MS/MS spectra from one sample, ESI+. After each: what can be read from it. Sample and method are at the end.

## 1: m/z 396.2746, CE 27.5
(86.061, 1.000) = C4H8NO+; (396.274, 0.288) = precursor; (69.034, 0.190) = C4H5O+; (67.055, 0.061) = C5H7+; (81.071, 0.051) = C6H9+
(275.201, 0.050) = C18H27O2+; (104.071, 0.036); (95.086, 0.035); (93.070, 0.033)
Ion formula C22H38NO5+; adduct and structure open. (p = 1.00).

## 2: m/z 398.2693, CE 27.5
(398.269, 1.000) = precursor; (168.102, 0.229) = C9H14NO2+; (119.086, 0.184) = C9H11+; (70.066, 0.159) = C4H8N+; (380.258, 0.142)
(145.101, 0.123) = C11H13+; (105.070, 0.118) = C8H9+; (194.118, 0.096) = C11H16NO2+; (260.165, 0.084) = C16H22NO2+; (131.086, 0.072) = C10H11+
(93.070, 0.071) = C7H9+; (128.071, 0.067) = C6H10NO2+; (133.101, 0.065) = C10H13+; (91.055, 0.064) = C7H7+; (116.071, 0.064) = C5H10NO2+
(107.086, 0.063) = C8H11+; (178.087, 0.061) = C10H12NO2+; (95.050, 0.058) = C6H7O+; (148.112, 0.054) = C10H14N+; (81.071, 0.052) = C6H9+
(157.101, 0.049) = C12H13+; (114.055, 0.047) = C5H8NO2+; (143.086, 0.046) = C11H11+; (100.076, 0.045) = C5H10NO+; (117.070, 0.044) = C9H9+
(173.133, 0.044) = C13H17+; (79.055, 0.043) = C6H7+; (121.102, 0.038) = C9H13+; (67.055, 0.034) = C5H7+; (120.081, 0.034) = C8H10N+
(147.117, 0.032) = C11H15+; (122.097, 0.031) = C8H12N+; (95.086, 0.030) = C7H11+; (183.117, 0.030) = C14H15+; (171.117, 0.029) = C13H15+
(192.102, 0.029) = C11H14NO2+
Ion formula C25H36NO3+; adduct and structure open. (p = 0.99).

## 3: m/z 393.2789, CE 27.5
(105.070, 1.000) = C8H9+; (119.086, 0.814) = C9H11+; (93.070, 0.730) = C7H9+; (145.101, 0.654) = C11H13+; (81.071, 0.606) = C6H9+
(91.055, 0.598) = C7H7+; (157.101, 0.488) = C12H13+; (133.101, 0.487) = C10H13+; (95.050, 0.472) = C6H7O+; (95.086, 0.459) = C7H11+
(121.102, 0.431) = C9H13+; (131.086, 0.385) = C10H11+; (107.086, 0.378) = C8H11+; (79.055, 0.360) = C6H7+; (159.117, 0.333) = C12H15+
(143.086, 0.303) = C11H11+; (109.102, 0.302) = C8H13+; (67.055, 0.287) = C5H7+; (135.117, 0.231) = C10H15+; (171.117, 0.230) = C13H15+
(117.070, 0.220) = C9H9+; (147.117, 0.202) = C11H15+; (121.065, 0.194) = C8H9O+; (173.133, 0.194) = C13H17+; (169.101, 0.187) = C13H13+
(142.078, 0.181) = C11H10+•; (55.055, 0.178) = C4H7+; (69.071, 0.176) = C5H9+; (161.097, 0.168) = C11H13O+; (197.132, 0.166)
(183.116, 0.159) = C14H15+; (175.149, 0.150) = C13H19+; (209.132, 0.126) = C16H17+; (109.065, 0.123) = C7H9O+; (155.085, 0.114) = C12H11+
(187.148, 0.114) = C14H19+
Ion formula C27H37O2+; adduct and structure open. Class: Prenol lipids. (p = 0.90).

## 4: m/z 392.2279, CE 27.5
(356.207, 1.000) = C18H30NO6+ loss of 2 H2O; (392.228, 0.919) = precursor; (374.217, 0.894) = C18H32NO7+ loss of H2O; (338.196, 0.575); (60.045, 0.498) = C2H6NO+
(132.066, 0.305) = C5H10NO3+; (158.081, 0.239) = C7H12NO3+; (79.055, 0.193) = C6H7+; (97.065, 0.184) = C6H9O+; (320.186, 0.161) = C18H26NO4+ loss of H8O4
(67.055, 0.130) = C5H7+; (122.061, 0.129) = C7H8NO+; (110.061, 0.126) = C6H8NO+; (91.055, 0.123) = C7H7+; (302.175, 0.123) = C18H24NO3+ loss of H10O5
(106.066, 0.115) = C7H8N+; (87.045, 0.111) = C4H7O2+; (136.076, 0.111) = C8H10NO+; (71.050, 0.107) = C4H7O+; (140.071, 0.102) = C7H10NO2+
(93.071, 0.083) = C7H9+; (193.123, 0.080) = C12H17O2+; (123.081, 0.077) = C8H11O+; (80.050, 0.076) = C5H6N+; (137.096, 0.075) = C9H13O+
(94.066, 0.072) = C6H8N+; (272.165, 0.072) = C17H22NO2+; (175.112, 0.071) = C12H15O+; (107.086, 0.068) = C8H11+; (81.034, 0.064) = C5H5O+
(290.176, 0.064) = C17H24NO3+; (69.034, 0.061) = C4H5O+; (163.112, 0.061) = C11H15O+; (81.070, 0.056) = C6H9+; (95.050, 0.054) = C6H7O+
(55.019, 0.053) = C3H3O+
C18H34NO8+; most likely C18H33NO8 as [M+H]+. No structure assigned. Class: Pyrrolidines. (p = 0.99).

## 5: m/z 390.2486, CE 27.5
(358.223, 1.000) = C18H32NO6+ loss of CH4O; (340.212, 0.553) = C18H30NO5+ loss of CH6O2; (60.045, 0.356) = C2H6NO+; (322.201, 0.202) = C18H28NO4+ loss of CH8O3; (390.248, 0.153) = precursor
(136.076, 0.137) = C8H10NO+; (120.081, 0.108) = C8H10N+; (79.055, 0.102) = C6H7+; (106.066, 0.101) = C7H8N+; (67.055, 0.099) = C5H7+
(111.081, 0.097) = C7H11O+; (132.066, 0.096) = C5H10NO3+; (304.191, 0.082); (87.045, 0.076) = C4H7O2+; (372.239, 0.070) = C19H34NO6+ loss of H2O
(97.065, 0.067) = C6H9O+; (91.055, 0.063) = C7H7+; (147.044, 0.062) = C9H7O2+; (81.071, 0.057) = C6H9+; (90.056, 0.055) = C3H8NO2+
(150.092, 0.054) = C9H12NO+; (286.181, 0.054) = C18H24NO2+; (55.019, 0.050) = C3H3O+; (71.050, 0.049) = C4H7O+; (122.060, 0.047) = C7H8NO+
(274.180, 0.047); (124.076, 0.046) = C7H10NO+; (105.070, 0.045) = C8H9+; (93.070, 0.044) = C7H9+; (80.050, 0.043) = C5H6N+
(94.066, 0.043) = C6H8N+; (163.113, 0.043) = C11H15O+; (154.086, 0.040) = C8H12NO2+; (166.086, 0.040) = C9H12NO2+; (70.066, 0.039)
(96.045, 0.039)
C19H36NO7+; most likely C19H35NO7 as [M+H]+. No structure assigned. (p = 0.97).

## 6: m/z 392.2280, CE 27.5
(392.228, 1.000) = precursor; (356.207, 0.790) = C18H30NO6+ loss of 2 H2O; (374.217, 0.712) = C18H32NO7+ loss of H2O; (338.196, 0.566) = C18H28NO5+ loss of 3 H2O; (60.045, 0.538) = C2H6NO+
(158.081, 0.302) = C7H12NO3+; (132.066, 0.297) = C5H10NO3+; (79.055, 0.211) = C6H7+; (97.065, 0.210) = C6H9O+; (320.186, 0.208)
(67.055, 0.184) = C5H7+; (110.060, 0.172) = C6H8NO+; (71.050, 0.162) = C4H7O+; (122.060, 0.157) = C7H8NO+; (87.045, 0.145) = C4H7O2+
(91.055, 0.127) = C7H7+; (106.065, 0.125) = C7H8N+; (302.176, 0.123) = C18H24NO3+ loss of H10O5; (140.071, 0.120) = C7H10NO2+; (136.076, 0.119) = C8H10NO+
(93.071, 0.113) = C7H9+; (94.066, 0.100) = C6H8N+; (107.086, 0.095) = C8H11+; (123.081, 0.092) = C8H11O+; (193.123, 0.091) = C12H17O2+
(81.071, 0.087) = C6H9+; (81.034, 0.085) = C5H5O+; (175.112, 0.083) = C12H15O+; (69.034, 0.082) = C4H5O+; (80.050, 0.078) = C5H6N+
(96.045, 0.076) = C5H6NO+; (137.096, 0.076) = C9H13O+; (105.070, 0.073) = C8H9+; (72.045, 0.072) = C3H6NO+; (55.019, 0.070) = C3H3O+
(119.086, 0.067) = C9H11+
Ion formula C18H34NO8+; adduct and structure open. (p = 1.00).

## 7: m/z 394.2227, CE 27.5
(120.081, 1.000) = C8H10N+; (166.086, 0.872) = C9H12NO2+; (211.133, 0.659) = C12H19O3+; (152.057, 0.474) = C4H10NO5+; (376.211, 0.297)
(81.034, 0.279) = C5H5O+; (105.071, 0.265) = C8H9+; (91.055, 0.248) = C7H7+; (304.191, 0.239) = C18H26NO3+ loss of C3H6O3; (193.123, 0.229) = C12H17O2+
(286.181, 0.218) = C18H24NO2+; (332.186, 0.191) = C19H26NO4+ loss of C2H6O2; (79.055, 0.189) = C6H7+; (81.071, 0.176) = C6H9+; (103.055, 0.141) = C8H7+
(67.055, 0.140) = C5H7+; (55.055, 0.123) = C4H7+; (95.050, 0.121) = C6H7O+; (83.050, 0.118) = C5H7O+; (83.086, 0.116) = C6H11+
(93.070, 0.104) = C7H9+; (98.976, 0.095); (119.086, 0.092) = C9H11+; (157.101, 0.086) = C12H13+; (330.206, 0.084)
(121.101, 0.082) = C9H13+; (131.049, 0.081) = C9H7O+; (111.081, 0.079) = C7H11O+; (69.071, 0.076) = C5H9+; (350.196, 0.076) = C19H28NO5+ loss of C2H4O
(130.065, 0.075) = C9H8N+; (133.101, 0.074) = C10H13+; (131.086, 0.070) = C10H11+; (147.117, 0.067) = C11H15+; (175.112, 0.067) = C12H15O+
(70.066, 0.065) = C4H8N+
C21H32NO6+; most likely C21H31NO6 as [M+H]+. No structure assigned. Class: Carboxylic acids and derivatives. (p = 0.93).

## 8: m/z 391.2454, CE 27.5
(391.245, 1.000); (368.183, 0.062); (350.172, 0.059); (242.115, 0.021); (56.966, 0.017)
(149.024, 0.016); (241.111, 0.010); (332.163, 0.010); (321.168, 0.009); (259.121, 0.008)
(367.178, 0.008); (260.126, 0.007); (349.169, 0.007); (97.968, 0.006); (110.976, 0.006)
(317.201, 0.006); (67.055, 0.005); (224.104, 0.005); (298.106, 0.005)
Unassigned.

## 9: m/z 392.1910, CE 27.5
(213.112, 1.000) = C11H17O4+; (167.070, 0.790) = C9H11O3+; (107.050, 0.306) = C7H7O+; (163.076, 0.303) = C10H11O2+; (195.102, 0.268) = C11H15O3+
(91.055, 0.128) = C7H7+; (85.029, 0.095) = C4H5O2+; (135.081, 0.092) = C9H11O+; (70.066, 0.056); (86.097, 0.055)
(144.021, 0.039); (79.055, 0.035); (105.070, 0.035); (103.055, 0.034); (126.010, 0.032)
Ion formula C17H30NO9+; adduct and structure open. Class: Organooxygen compounds. (p = 1.00).

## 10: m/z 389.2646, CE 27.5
(389.265, 1.000) = precursor; (84.081, 0.592) = C5H10N+; (371.254, 0.187) = C19H35N2O5+ loss of H2O; (329.244, 0.157) = C17H33N2O4+ loss of C2H4O2; (293.222, 0.113) = C17H29N2O2+ loss of C2H8O4
(275.212, 0.098) = C17H27N2O+; (98.097, 0.081) = C6H12N+; (86.097, 0.076) = C5H12N+; (353.244, 0.071) = C19H33N2O4+ loss of 2 H2O; (311.233, 0.068) = C17H31N2O3+ loss of C2H6O3
(56.050, 0.043) = C3H6N+; (72.082, 0.038) = C4H10N+; (110.097, 0.037) = C7H12N+; (335.233, 0.036) = C19H31N2O3+ loss of 3 H2O; (317.222, 0.034)
(178.123, 0.029) = C11H16NO+; (136.112, 0.025) = C9H14N+; (70.066, 0.022); (147.044, 0.021); (196.133, 0.020)
(81.071, 0.019); (172.133, 0.019); (214.143, 0.019); (91.055, 0.018)
Ion formula probably C19H37N2O6+. (p = 0.83).

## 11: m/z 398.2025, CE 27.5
(85.029, 1.000) = C4H5O2+; (105.019, 0.782) = C3H5O4+; (127.039, 0.686) = C6H7O3+; (59.050, 0.600) = C3H7O+; (87.008, 0.432) = C3H3O3+
(69.034, 0.384) = C4H5O+; (97.029, 0.339) = C5H5O2+; (145.050, 0.248) = C6H9O4+; (109.029, 0.246) = C6H5O2+; (231.050, 0.216)
(81.034, 0.208) = C5H5O+; (115.112, 0.192) = C7H15O+; (99.045, 0.155) = C5H7O2+; (133.123, 0.132) = C7H17O2+; (159.029, 0.093) = C6H7O5+
(249.061, 0.089); (55.019, 0.076) = C3H3O+; (71.050, 0.075) = C4H7O+; (73.029, 0.072) = C3H5O2+; (57.071, 0.069) = C4H9+
(67.055, 0.066) = C5H7+; (70.066, 0.066); (81.071, 0.062) = C6H9+; (61.029, 0.061) = C2H5O2+; (93.070, 0.059) = C7H9+
(91.055, 0.058) = C7H7+; (147.044, 0.055) = C9H7O2+; (213.040, 0.054) = C9H9O6+; (53.039, 0.050) = C4H5+; (57.034, 0.050) = C3H5O+
(97.065, 0.050) = C6H9O+; (95.086, 0.049) = C7H11+; (105.070, 0.046) = C8H9+; (79.055, 0.045) = C6H7+; (129.019, 0.045) = C5H5O4+
(133.101, 0.041) = C10H13+
C16H32NO10+; most likely C16H28O10 as [M+NH4]+. No structure assigned. Class: Fatty Acyls. (p = 0.99).

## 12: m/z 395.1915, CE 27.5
(129.128, 1.000) = C8H17O+; (85.029, 0.936) = C4H5O2+; (69.071, 0.784) = C5H9+; (111.117, 0.778) = C8H15+; (127.039, 0.714) = C6H7O3+
(105.019, 0.524) = C3H5O4+; (87.008, 0.500) = C3H3O3+; (69.034, 0.494) = C4H5O+; (231.050, 0.374); (97.029, 0.363) = C5H5O2+
(109.029, 0.343) = C6H5O2+; (81.034, 0.279) = C5H5O+; (145.050, 0.210) = C6H9O4+; (71.086, 0.197) = C5H11+; (57.071, 0.190) = C4H9+
(55.055, 0.171) = C4H7+; (73.065, 0.171) = C4H9O+; (147.044, 0.166) = C9H7O2+; (99.044, 0.149) = C5H7O2+; (57.034, 0.124) = C3H5O+
(85.102, 0.103) = C6H13+; (215.071, 0.103) = C13H11O3+; (67.055, 0.100) = C5H7+; (81.071, 0.100) = C6H9+; (71.050, 0.094) = C4H7O+
(159.028, 0.086) = C6H7O5+; (61.029, 0.085) = C2H5O2+; (70.066, 0.082); (145.102, 0.077) = C11H13+; (105.071, 0.070) = C8H9+
(91.055, 0.069) = C7H7+; (84.081, 0.068); (53.039, 0.067) = C4H5+; (69.038, 0.064); (95.087, 0.056) = C7H11+
(111.044, 0.056) = C6H7O2+
C17H31O10+; most likely C17H30O10 as [M+H]+. No structure assigned. (p = 0.97).

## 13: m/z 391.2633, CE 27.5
(105.070, 1.000) = C8H9+; (119.086, 0.828) = C9H11+; (93.070, 0.683) = C7H9+; (81.071, 0.643) = C6H9+; (95.050, 0.588) = C6H7O+
(149.023, 0.588); (145.101, 0.580) = C11H13+; (91.055, 0.493) = C7H7+; (143.086, 0.483) = C11H11+; (157.102, 0.440) = C12H13+
(131.086, 0.418) = C10H11+; (169.102, 0.405) = C13H13+; (107.086, 0.403) = C8H11+; (121.102, 0.380) = C9H13+; (79.055, 0.368) = C6H7+
(95.086, 0.365) = C7H11+; (183.117, 0.333) = C14H15+; (373.252, 0.320); (142.078, 0.303) = C11H10+•; (209.133, 0.290) = C16H17+
(67.055, 0.285) = C5H7+; (171.117, 0.283) = C13H15+; (155.086, 0.250) = C12H11+; (195.117, 0.250) = C15H15+; (129.070, 0.248) = C10H9+
(207.116, 0.248); (173.133, 0.243) = C13H17+; (193.102, 0.243) = C15H13+; (133.101, 0.235) = C10H13+; (117.070, 0.228) = C9H9+
(197.132, 0.228) = C15H17+; (159.116, 0.220) = C12H15+; (55.055, 0.210) = C4H7+; (181.101, 0.203) = C14H13+; (249.163, 0.203)
(223.147, 0.195)
Ion formula probably C27H35O2+. (p = 0.81).

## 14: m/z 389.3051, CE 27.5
(357.279, 1.000) = C24H37O2+ loss of CH4O; (95.086, 0.282) = C7H11+; (81.071, 0.278) = C6H9+; (67.055, 0.274) = C5H7+; (93.070, 0.199) = C7H9+
(105.070, 0.176) = C8H9+; (389.305, 0.176) = precursor; (107.086, 0.174) = C8H11+; (55.055, 0.171) = C4H7+; (79.055, 0.166) = C6H7+
(91.055, 0.166) = C7H7+; (119.086, 0.129) = C9H11+; (329.284, 0.126) = C23H37O+ loss of C2H4O2; (109.101, 0.115) = C8H13+; (145.101, 0.107) = C11H13+
(69.071, 0.103) = C5H9+; (121.101, 0.103) = C9H13+; (339.268, 0.095); (131.086, 0.088) = C10H11+; (133.101, 0.085) = C10H13+
(117.070, 0.077) = C9H9+; (159.117, 0.069) = C12H15+; (217.159, 0.067) = C15H21O+; (109.065, 0.062) = C7H9O+; (129.070, 0.061) = C10H9+
(179.143, 0.061) = C12H19O+; (83.086, 0.059) = C6H11+; (55.019, 0.057) = C3H3O+; (81.034, 0.056) = C5H5O+; (107.049, 0.054) = C7H7O+
(135.117, 0.054) = C10H15+; (95.049, 0.050) = C6H7O+; (147.117, 0.049) = C11H15+; (149.133, 0.047) = C11H17+; (205.159, 0.047) = C14H21O+
(83.050, 0.046) = C5H7O+
Ion formula C25H41O3+; adduct and structure open. (p = 1.00).

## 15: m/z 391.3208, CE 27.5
(127.039, 1.000) = C6H7O3+; (391.321, 0.402) = precursor; (109.029, 0.344) = C6H5O2+; (69.071, 0.323) = C5H9+; (83.086, 0.244) = C6H11+
(183.102, 0.186) = C10H15O3+; (97.102, 0.149) = C7H13+; (55.055, 0.145) = C4H7+; (57.071, 0.142) = C4H9+; (71.086, 0.128) = C5H11+
(81.034, 0.118) = C5H5O+; (149.024, 0.115); (55.019, 0.102) = C3H3O+; (115.039, 0.086) = C5H7O3+; (197.117, 0.082) = C11H17O3+
(81.071, 0.078) = C6H9+; (211.133, 0.075) = C12H19O3+; (253.179, 0.073); (111.117, 0.070) = C8H15+; (239.164, 0.070) = C14H23O3+
(195.102, 0.067) = C11H15O3+; (53.039, 0.064) = C4H5+; (141.055, 0.062) = C7H9O3+; (169.086, 0.062) = C9H13O3+; (95.086, 0.061) = C7H11+
(265.180, 0.058) = C16H25O3+; (57.034, 0.055) = C3H5O+; (85.102, 0.054) = C6H13+; (109.101, 0.053) = C8H13+; (309.243, 0.048) = C19H33O3+ loss of C6H10
(67.055, 0.047) = C5H7+; (237.148, 0.047); (321.243, 0.046) = C20H33O3+ loss of C5H10; (225.149, 0.045) = C13H21O3+; (93.070, 0.042) = C7H9+
(209.117, 0.039)
Ion formula C25H43O3+; adduct and structure open. (p = 0.92).

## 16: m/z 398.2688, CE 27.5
(398.269, 1.000) = precursor; (380.259, 0.559) = C25H34NO2+ loss of H2O; (168.102, 0.408) = C9H14NO2+; (119.086, 0.353) = C9H11+; (145.101, 0.328) = C11H13+
(260.165, 0.254) = C16H22NO2+; (70.066, 0.244) = C4H8N+; (105.070, 0.231) = C8H9+; (95.050, 0.136) = C6H7O+; (91.055, 0.100) = C7H7+
(131.086, 0.099) = C10H11+; (178.087, 0.098) = C10H12NO2+; (133.101, 0.096) = C10H13+; (194.119, 0.090) = C11H16NO2+; (116.071, 0.086) = C5H10NO2+
(117.070, 0.082) = C9H9+; (143.086, 0.082) = C11H11+; (107.086, 0.081) = C8H11+; (93.071, 0.073) = C7H9+; (114.056, 0.071) = C5H8NO2+
(81.071, 0.069) = C6H9+; (147.117, 0.067) = C11H15+; (128.071, 0.062) = C6H10NO2+; (121.102, 0.061) = C9H13+; (157.101, 0.060) = C12H13+
(100.076, 0.056) = C5H10NO+; (122.097, 0.053) = C8H12N+; (67.055, 0.050) = C5H7+; (68.050, 0.050) = C4H6N+; (79.055, 0.046) = C6H7+
(130.078, 0.045); (55.055, 0.042) = C4H7+; (144.093, 0.042); (173.133, 0.042) = C13H17+; (95.086, 0.040) = C7H11+
(136.112, 0.040) = C9H14N+
Ion formula C25H36NO3+; adduct and structure open. (p = 0.99).

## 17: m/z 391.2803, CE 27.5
(391.280, 1.000) = precursor; (84.081, 0.515) = C5H10N+; (355.259, 0.154) = C19H35N2O4+ loss of 2 H2O; (98.097, 0.048) = C6H12N+; (149.024, 0.045) = C8H5O3+
(373.271, 0.039) = C19H37N2O5+ loss of H2O; (56.050, 0.038) = C3H6N+; (110.097, 0.036) = C7H12N+; (258.170, 0.031) = C13H24NO4+; (60.045, 0.030) = C2H6NO+
(296.222, 0.029) = C17H30NO3+ loss of C2H9NO3; (278.212, 0.027) = C17H28NO2+; (70.066, 0.023) = C4H8N+; (147.044, 0.023) = C9H7O2+; (236.201, 0.021)
(266.212, 0.021) = C16H28NO2+; (79.055, 0.020); (81.071, 0.018); (96.081, 0.018); (67.055, 0.016)
(91.055, 0.016); (142.123, 0.016); (337.249, 0.016)
C19H39N2O6+ fits the precursor and fragments; [M+H]+ of C19H38N2O6. Structure not assigned.

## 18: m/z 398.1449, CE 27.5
(236.092, 1.000) = C12H14NO4+; (188.071, 0.799) = C11H10NO2+; (172.076, 0.392) = C11H10NO+; (218.081, 0.205) = C12H12NO3+; (159.068, 0.143) = C10H9NO+•
(200.071, 0.141) = C12H10NO2+; (398.145, 0.138) = precursor; (70.066, 0.056) = C4H8N+; (85.029, 0.056) = C4H5O2+; (160.076, 0.043) = C10H10NO+
(69.034, 0.033); (84.081, 0.033); (170.061, 0.031)
C18H24NO9+; most likely C18H23NO9 as [M+H]+. No structure assigned. (p = 0.96).

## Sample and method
Source given for the study: Broussonetia papyrifera
MS platform: Q Exactive
Dataset: Reference metabolome of Broussonetia papyrifera, several tissues, redundant spectra removed
